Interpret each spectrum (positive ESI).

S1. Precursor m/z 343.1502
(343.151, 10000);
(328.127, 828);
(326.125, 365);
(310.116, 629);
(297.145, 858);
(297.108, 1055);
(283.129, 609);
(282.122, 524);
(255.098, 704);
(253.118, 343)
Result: C15H23N2O7+; most likely C15H22N2O7 as [M+H]+. No structure assigned. Eluted at 0.7 min.
Fragment ions: 343.151 precursor; 328.127 C14H20N2O7+•; 310.116 C14H18N2O6+•; 297.145 C14H21N2O5+; 297.108 C13H17N2O6+; 283.129 C13H19N2O5+; 282.122 C13H18N2O5+•; 255.098 C11H15N2O5+; 253.118 C12H17N2O4+

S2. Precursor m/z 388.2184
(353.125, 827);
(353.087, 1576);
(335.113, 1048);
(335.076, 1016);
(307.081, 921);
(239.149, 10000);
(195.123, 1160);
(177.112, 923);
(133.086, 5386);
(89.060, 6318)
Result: C15H34NO10+; most likely C15H30O10 as [M+NH4]+. No structure assigned. Eluted at 0.7 min.
Fragment ions: 239.149 C10H23O6+; 195.123 C8H19O5+; 177.112 C8H17O4+; 133.086 C6H13O3+; 89.060 C4H9O2+

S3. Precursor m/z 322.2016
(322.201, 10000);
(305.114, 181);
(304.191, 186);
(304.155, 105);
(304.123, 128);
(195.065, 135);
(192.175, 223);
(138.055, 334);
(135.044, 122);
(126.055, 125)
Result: Composition C18H28NO4+; not identified further. Eluted at 0.7 min.
Fragment ions: 322.201 precursor; 304.191 C18H26NO3+; 195.065 C10H11O4+; 192.175 C13H22N+; 138.055 C7H8NO2+; 135.044 C8H7O2+; 126.055 C6H8NO2+

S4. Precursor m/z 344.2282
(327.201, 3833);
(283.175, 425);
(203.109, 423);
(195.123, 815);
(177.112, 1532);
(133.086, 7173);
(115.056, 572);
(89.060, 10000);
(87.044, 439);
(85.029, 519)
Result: Best structure, with high confidence: heptaethylene glycol, OCCOCCOCCOCCOCCOCCOCCO (C14H30O8, [M+NH4]+). Eluted at 0.7 min.
Possible structures for C14H30O8 [M+NH4]+ (probability): heptaethylene glycol, OCCOCCOCCOCCOCCOCCOCCO (93%); something else (7%)
Fragment ions: 327.201 C14H31O8+; 283.175 C12H27O7+ (*OCCOCCOCCOCCOCCOCCO); 195.123 C8H19O5+ (*OCCOCCOCCOCCO); 177.112 C8H17O4+ (*CCOCCOCCOCCO); 133.086 C6H13O3+ (*CCOCCOCCO); 89.060 C4H9O2+ (*CCOCCO); 87.044 C4H7O2+; 85.029 C4H5O2+

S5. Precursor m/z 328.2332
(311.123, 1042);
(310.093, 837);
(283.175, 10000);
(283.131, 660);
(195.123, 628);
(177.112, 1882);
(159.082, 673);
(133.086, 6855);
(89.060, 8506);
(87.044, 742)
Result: C14H34NO7+; most likely C14H30O7 as [M+NH4]+. No structure assigned. Eluted at 0.8 min.
Fragment ions: 283.175 C12H27O7+; 195.123 C8H19O5+; 177.112 C8H17O4+; 133.086 C6H13O3+; 89.060 C4H9O2+; 87.044 C4H7O2+

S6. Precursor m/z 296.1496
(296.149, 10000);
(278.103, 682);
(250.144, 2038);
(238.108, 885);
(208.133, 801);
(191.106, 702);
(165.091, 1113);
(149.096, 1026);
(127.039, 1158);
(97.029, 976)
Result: C15H22NO5+; most likely C15H21NO5 as [M+H]+. No structure assigned. Eluted at 0.8 min.
Fragment ions: 296.149 precursor; 250.144 C14H20NO3+; 238.108 C12H16NO4+; 208.133 C12H18NO2+; 191.106 C12H15O2+; 165.091 C10H13O2+; 149.096 C10H13O+; 127.039 C6H7O3+; 97.029 C5H5O2+

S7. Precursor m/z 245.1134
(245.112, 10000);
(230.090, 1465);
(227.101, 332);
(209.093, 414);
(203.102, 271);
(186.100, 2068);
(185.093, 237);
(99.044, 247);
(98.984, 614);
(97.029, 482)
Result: C10H17N2O5+; most likely C10H16N2O5 as [M+H]+. No structure assigned. Eluted at 0.8 min.
Possible structures for C10H16N2O5 [M+H]+ (probability): Palythine, COC1=C(N)CC(O)(CO)CC1=NCC(=O)O (37%); something else (63%)
Fragment ions: 245.112 precursor; 230.090 C9H14N2O5+•; 209.093 C10H13N2O3+; 203.102 C8H15N2O4+; 185.093 C8H13N2O3+; 99.044 C5H7O2+; 97.029 C5H5O2+

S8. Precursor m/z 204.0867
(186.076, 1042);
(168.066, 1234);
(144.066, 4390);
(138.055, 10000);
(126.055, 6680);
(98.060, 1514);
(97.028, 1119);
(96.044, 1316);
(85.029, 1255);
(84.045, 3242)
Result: Composition C8H14NO5+; not identified further. May be an in-source fragment. Eluted at 0.9 min.
Fragment ions: 186.076 C8H12NO4+; 168.066 C8H10NO3+; 144.066 C6H10NO3+; 138.055 C7H8NO2+; 126.055 C6H8NO2+; 98.060 C5H8NO+; 97.028 C5H5O2+; 96.044 C5H6NO+; 85.029 C4H5O2+; 84.045 C4H6NO+

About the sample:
Source given for the study: Ocean Environmental Samples
Mass spectrometer: Q Exactive
Method: Q Exactive LC-MS
Title: 220420 PlumesBlooms EnvMetabOrbi
